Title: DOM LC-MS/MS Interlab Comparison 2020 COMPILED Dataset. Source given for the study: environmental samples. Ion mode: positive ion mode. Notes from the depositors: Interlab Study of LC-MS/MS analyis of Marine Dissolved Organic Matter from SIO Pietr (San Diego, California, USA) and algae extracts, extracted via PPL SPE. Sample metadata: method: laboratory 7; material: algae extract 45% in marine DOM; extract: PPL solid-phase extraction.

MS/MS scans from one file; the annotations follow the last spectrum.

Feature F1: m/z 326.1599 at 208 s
1) picco 74.0243 int. 323 (C2H4NO2+)
2) picco 175.1118 int. 516 (C12H15O+)
3) picco 179.1067 int. 195 (C11H15O2+)
4) picco 202.1227 int. 142 (C13H16NO+)
5) picco 203.1067 int. 700 (C13H15O2+)
6) picco 207.1381 int. 153 (C13H19O2+)
7) picco 235.1330 int. 162 (C14H19O3+ (C2H5NO3 lost))
8) picco 280.1540 int. 204
9) picco 308.1490 int. 145
10) picco 326.1601 int. 999 (C16H24NO6+ precursor)
Feature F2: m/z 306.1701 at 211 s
1) picco 96.0812 int. 28 (C6H10N+)
2) picco 110.0967 int. 24 (C7H12N+)
3) picco 228.1383 int. 25 (C15H18NO+ (C2H6O3 lost))
4) picco 230.1541 int. 28 (C15H20NO+ (C2H4O3 lost))
5) picco 256.1332 int. 27 (C16H18NO2+ (CH6O2 lost))
6) picco 260.1638 int. 16
7) picco 274.1438 int. 90 (C16H20NO3+ (CH4O lost))
8) picco 288.1242 int. 26
9) picco 288.1596 int. 56 (C17H22NO3+ (H2O lost))
10) picco 306.1702 int. 999 (C17H24NO4+ precursor)
Feature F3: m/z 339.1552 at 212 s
1) picco 84.0449 int. 300 (C4H6NO+)
2) picco 136.0758 int. 875 (C8H10NO+)
3) picco 137.0599 int. 464 (C8H9O2+)
4) picco 144.0655 int. 170 (C6H10NO3+)
5) picco 147.0437 int. 138 (C9H7O2+)
6) picco 179.0703 int. 999 (C10H11O3+)
7) picco 196.0970 int. 844 (C10H14NO3+)
8) picco 307.1308 int. 177
9) picco 321.1437 int. 143
10) picco 339.1545 int. 601 (C16H23N2O6+ precursor)
Feature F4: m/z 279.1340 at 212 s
1) picco 163.0868 int. 121 (C9H11N2O+)
2) picco 219.1166 int. 70
3) picco 230.0811 int. 259 (C13H12NO3+ (CH7NO lost))
4) picco 233.1315 int. 84
5) picco 247.1078 int. 242 (C13H15N2O3+ (CH4O lost))
6) picco 248.0917 int. 527 (C13H14NO4+ (CH5N lost))
7) picco 261.1234 int. 149 (C14H17N2O3+ (H2O lost))
8) picco 261.1599 int. 79
9) picco 262.1076 int. 70 (C14H16NO4+ (NH3 lost))
10) picco 279.1343 int. 999 (C14H19N2O4+ precursor)
Feature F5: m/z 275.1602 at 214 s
1) picco 72.0814 int. 422 (C4H10N+)
2) picco 84.0449 int. 321 (C4H6NO+)
3) picco 98.0604 int. 550 (C5H8NO+)
4) picco 116.0709 int. 212 (C5H10NO2+)
5) picco 132.1020 int. 418 (C6H14NO2+)
6) picco 183.1129 int. 510 (C9H15N2O2+ (C3H8O3 lost))
7) picco 197.1285 int. 716 (C10H17N2O2+ (C2H6O3 lost))
8) picco 211.1081 int. 74 (C10H15N2O3+ (C2H8O2 lost))
9) picco 243.1338 int. 174 (C11H19N2O4+ (CH4O lost))
10) picco 257.1495 int. 999 (C12H21N2O4+ (H2O lost))
Feature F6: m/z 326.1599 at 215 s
1) picco 74.0243 int. 235 (C2H4NO2+)
2) picco 175.1118 int. 379 (C12H15O+)
3) picco 179.1068 int. 165 (C11H15O2+)
4) picco 182.1540 int. 278 (C11H20NO+)
5) picco 203.1067 int. 503 (C13H15O2+)
6) picco 280.1541 int. 196
7) picco 294.0971 int. 125
8) picco 308.1135 int. 130
9) picco 308.1496 int. 209 (C16H22NO5+ (H2O lost))
10) picco 326.1593 int. 999 (C16H24NO6+ precursor)
Feature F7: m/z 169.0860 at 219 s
1) picco 69.0342 int. 282 (C4H5O+)
2) picco 81.0704 int. 105 (C6H9+ (C3H4O3 lost))
3) picco 85.0653 int. 104 (C5H9O+ (C4H4O2 lost))
4) picco 99.0809 int. 153 (C6H11O+ (C3H2O2 lost))
5) picco 109.0651 int. 522 (C7H9O+ (C2H4O2 lost))
6) picco 111.0444 int. 999 (C6H7O2+ (C3H6O lost))
7) picco 123.0807 int. 507 (C8H11O+ (CH2O2 lost))
8) picco 127.0756 int. 678 (C7H11O2+ (C2H2O lost))
9) picco 151.0755 int. 240 (C9H11O2+ (H2O lost))
10) picco 169.0861 int. 675 (C9H13O3+ precursor)
Feature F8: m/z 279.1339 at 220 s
1) picco 173.0955 int. 27
2) picco 219.1167 int. 40
3) picco 229.0974 int. 89 (C13H13N2O2+ (CH6O2 lost))
4) picco 233.1314 int. 39
5) picco 247.1079 int. 160 (C13H15N2O3+ (CH4O lost))
6) picco 251.1393 int. 31 (C13H19N2O3+ (CO lost))
7) picco 261.1236 int. 404 (C14H17N2O3+ (H2O lost))
8) picco 261.1588 int. 28
9) picco 262.1072 int. 27 (C14H16NO4+ (NH3 lost))
10) picco 279.1339 int. 999 (C14H19N2O4+ precursor)
Feature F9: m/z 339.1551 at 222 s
1) picco 136.0758 int. 108 (C8H10NO+)
2) picco 250.1073 int. 226 (C13H16NO4+ (C3H7NO2 lost))
3) picco 261.1248 int. 122 (C14H17N2O3+ (C2H6O3 lost))
4) picco 263.1390 int. 77 (C14H19N2O3+ (C2H4O3 lost))
5) picco 279.1341 int. 95 (C14H19N2O4+ (C2H4O2 lost))
6) picco 289.1188 int. 182 (C15H17N2O4+ (CH6O2 lost))
7) picco 307.1289 int. 330 (C15H19N2O5+ (CH4O lost))
8) picco 321.1433 int. 315
9) picco 322.1269 int. 96
10) picco 339.1554 int. 999 (C16H23N2O6+ precursor)
Feature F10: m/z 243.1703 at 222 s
1) picco 70.0658 int. 113 (C4H8N+)
2) picco 86.0969 int. 296 (C5H12N+)
3) picco 130.0864 int. 999 (C6H12NO2+)
4) picco 243.1717 int. 92 (C12H23N2O3+ precursor)
Feature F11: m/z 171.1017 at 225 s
1) picco 55.0185 int. 43 (C3H3O+)
2) picco 72.0450 int. 31
3) picco 89.0714 int. 45
4) picco 93.0703 int. 42 (C7H9+ (C2H6O3 lost))
5) picco 97.0652 int. 999 (C6H9O+ (C3H6O2 lost))
6) picco 101.0601 int. 22
7) picco 111.0444 int. 54 (C6H7O2+ (C3H8O lost))
8) picco 111.0807 int. 178 (C7H11O+ (C2H4O2 lost))
9) picco 139.0754 int. 185 (C8H11O2+ (CH4O lost))
10) picco 171.1011 int. 76 (C9H15O3+ precursor)
Feature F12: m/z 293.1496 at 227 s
1) picco 136.0758 int. 48 (C8H10NO+)
2) picco 159.0806 int. 29 (C11H11O+)
3) picco 233.0919 int. 35 (C12H13N2O3+ (C3H8O lost))
4) picco 233.1314 int. 42
5) picco 248.1283 int. 34 (C14H18NO3+ (CH3NO lost))
6) picco 261.0868 int. 34
7) picco 261.1233 int. 147 (C14H17N2O3+ (CH4O lost))
8) picco 275.1016 int. 62
9) picco 275.1384 int. 108
10) picco 293.1505 int. 999 (C15H21N2O4+ precursor)
Feature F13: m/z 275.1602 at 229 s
1) picco 84.0449 int. 256 (C4H6NO+)
2) picco 86.0968 int. 999 (C5H12N+)
3) picco 130.0499 int. 99 (C5H8NO3+)
4) picco 146.1174 int. 750 (C7H16NO2+)
5) picco 184.1331 int. 48 (C10H18NO2+ (C2H5NO3 lost))
6) picco 198.1124 int. 59 (C10H16NO3+ (C2H7NO2 lost))
7) picco 212.1279 int. 68 (C11H18NO3+ (CH5NO2 lost))
8) picco 258.1333 int. 125
9) picco 275.1602 int. 88 (C12H23N2O5+ precursor)
Feature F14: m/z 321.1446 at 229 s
1) picco 98.0605 int. 234 (C5H8NO+)
2) picco 122.0603 int. 60 (C7H8NO+)
3) picco 124.0759 int. 104 (C7H10NO+)
4) picco 154.0863 int. 75 (C8H12NO2+)
5) picco 200.0915 int. 68 (C9H14NO4+)
6) picco 243.1120 int. 49
7) picco 261.1239 int. 218 (C14H17N2O3+ (C2H4O2 lost))
8) picco 289.1181 int. 193 (C15H17N2O4+ (CH4O lost))
9) picco 303.1331 int. 182
10) picco 321.1451 int. 999 (C16H21N2O5+ precursor)
Feature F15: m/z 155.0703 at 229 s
1) picco 72.9377 int. 84
2) picco 81.0704 int. 220 (C6H9+ (C2H2O3 lost))
3) picco 85.0653 int. 221 (C5H9O+ (C3H2O2 lost))
4) picco 95.0495 int. 106 (C6H7O+ (C2H4O2 lost))
5) picco 109.0651 int. 292 (C7H9O+ (CH2O2 lost))
6) picco 109.1014 int. 81
7) picco 113.9639 int. 116
8) picco 127.0755 int. 999 (C7H11O2+ (CO lost))
9) picco 131.9743 int. 121
10) picco 155.0703 int. 134 (C8H11O3+ precursor)
Feature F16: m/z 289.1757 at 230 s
1) picco 84.0449 int. 104 (C4H6NO+)
2) picco 86.0969 int. 540 (C5H12N+)
3) picco 116.0709 int. 216 (C5H10NO2+)
4) picco 144.0656 int. 330 (C6H10NO3+)
5) picco 158.0813 int. 79 (C7H12NO3+)
6) picco 159.0654 int. 46 (C7H11O4+)
7) picco 176.0918 int. 999 (C7H14NO4+)
8) picco 229.1547 int. 36
Feature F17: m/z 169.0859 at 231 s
1) picco 81.0705 int. 43 (C6H9+ (C3H4O3 lost))
2) picco 85.0654 int. 38
3) picco 95.0496 int. 999 (C6H7O+ (C3H6O2 lost))
4) picco 109.0651 int. 342 (C7H9O+ (C2H4O2 lost))
5) picco 111.0444 int. 116 (C6H7O2+ (C3H6O lost))
6) picco 123.0807 int. 82 (C8H11O+ (CH2O2 lost))
7) picco 127.0756 int. 31
8) picco 137.0599 int. 29
9) picco 151.0754 int. 31
10) picco 169.0861 int. 58 (C9H13O3+ precursor)
Feature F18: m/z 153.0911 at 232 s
1) picco 79.0548 int. 220 (C6H7+ (C3H6O2 lost))
2) picco 83.0861 int. 115 (C6H11+ (C3H2O2 lost))
3) picco 93.0704 int. 859 (C7H9+ (C2H4O2 lost))
4) picco 95.0496 int. 346 (C6H7O+ (C3H6O lost))
5) picco 107.0495 int. 90 (C7H7O+ (C2H6O lost))
6) picco 107.0859 int. 684 (C8H11+ (CH2O2 lost))
7) picco 111.0808 int. 257 (C7H11O+ (C2H2O lost))
8) picco 125.0599 int. 115 (C7H9O2+ (C2H4 lost))
9) picco 135.0806 int. 999 (C9H11O+ (H2O lost))
10) picco 153.0911 int. 453 (C9H13O2+ precursor)
Feature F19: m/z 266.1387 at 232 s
1) picco 86.0969 int. 62 (C5H12N+)
2) picco 105.0702 int. 139 (C8H9+)
3) picco 139.0392 int. 87 (C7H7O3+)
4) picco 206.0811 int. 66 (C11H12NO3+ (C3H8O lost))
5) picco 206.1169 int. 58
6) picco 220.1332 int. 85 (C13H18NO2+ (CH2O2 lost))
7) picco 234.0763 int. 73
8) picco 234.1121 int. 168 (C13H16NO3+ (CH4O lost))
9) picco 248.1281 int. 999 (C14H18NO3+ (H2O lost))
10) picco 266.1390 int. 433 (C14H20NO4+ precursor)
Feature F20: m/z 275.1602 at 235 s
1) picco 72.0815 int. 71 (C4H10N+)
2) picco 84.0449 int. 255 (C4H6NO+)
3) picco 86.0970 int. 999 (C5H12N+)
4) picco 130.0500 int. 87 (C5H8NO3+)
5) picco 146.1177 int. 765 (C7H16NO2+)
6) picco 212.1286 int. 67 (C11H18NO3+ (CH5NO2 lost))
7) picco 214.1228 int. 103
8) picco 215.1049 int. 72
9) picco 258.1116 int. 97
10) picco 258.1340 int. 113 (C12H20NO5+ (NH3 lost))

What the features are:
F1 (326.1599): Ion C16H24NO6+, likely [M+H]+ of C16H23NO6; structure open. Estimated probability 0.95.
F2 (306.1701): Ion formula C17H24NO4+; adduct and structure open.
F3 (339.1552): Ion C16H23N2O6+, likely [M+H]+ of C16H22N2O6; structure open. Estimated probability 0.99.
Possible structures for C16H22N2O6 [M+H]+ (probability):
0.56 COC(=O)C(N)CCC(=O)NC(Cc1ccc(O)cc1)C(=O)OC
0.44 none of these
F4 (279.1340): Ion formula C14H19N2O4+; adduct and structure open. Estimated probability 0.95.
F5 (275.1602): Ion C12H23N2O5+, likely [M+H]+ of C12H22N2O5; structure open. Likely class: Carboxylic acids and derivatives. Estimated probability 1.00.
F6 (326.1599): Ion C16H24NO6+, likely [M+H]+ of C16H23NO6; structure open.
F7 (169.0860): Ion formula C9H13O3+; adduct and structure open.
Possible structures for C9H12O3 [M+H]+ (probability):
0.18 3-methyl-2-(3-oxobutyl)-2H-furan-5-one, CC(=O)CCC1OC(=O)C=C1C
0.04 Epoxyoxophorone, CC1(C)CC(=O)C2OC2(C)C1=O
0.03 2-(3-oxobutyl)cyclopentane-1,3-dione, CC(=O)CCC1C(=O)CCC1=O
0.03 CC(=O)CCC1=C(C)COC1=O (in silico)
0.72 none of these
F8 (279.1339): Ion formula C14H19N2O4+; adduct and structure open.
F9 (339.1551): Ion formula C16H23N2O6+; adduct and structure open.
F10 (243.1703): Ion C12H23N2O3+, likely [M+H]+ of C12H22N2O3; structure open. Estimated probability 0.98.
F11 (171.1017): Ion formula C9H15O3+; adduct and structure open. Estimated probability 1.00.
F12 (293.1496): Ion formula C15H21N2O4+; adduct and structure open.
F13 (275.1602): Ion C12H23N2O5+, likely [M+H]+ of C12H22N2O5; structure open. Estimated probability 1.00.
Possible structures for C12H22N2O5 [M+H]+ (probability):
0.23 COC(=O)C(CC(C)C)NC(=O)CCC(N)C(=O)O (in silico)
0.77 none of these
F14 (321.1446): Ion formula C16H21N2O5+; adduct and structure open. Estimated probability 0.99.
F15 (155.0703): Ion formula C8H11O3+; adduct and structure open. Estimated probability 1.00.
F16 (289.1757): Ion C13H25N2O5+, likely [M+H]+ of C13H24N2O5; structure open. Likely class: Carboxylic acids and derivatives. Estimated probability 1.00.
F17 (169.0859): Ion formula C9H13O3+; adduct and structure open.
F18 (153.0911): Ion formula C9H13O2+; adduct and structure open. Estimated probability 1.00.
F19 (266.1387): Ion formula C14H20NO4+; adduct and structure open.
F20 (275.1602): Ion C12H23N2O5+, likely [M+H]+ of C12H22N2O5; structure open. Estimated probability 0.96.
Possible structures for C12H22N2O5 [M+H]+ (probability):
0.23 COC(=O)C(CC(C)C)NC(=O)CCC(N)C(=O)O (in silico)
0.77 none of these
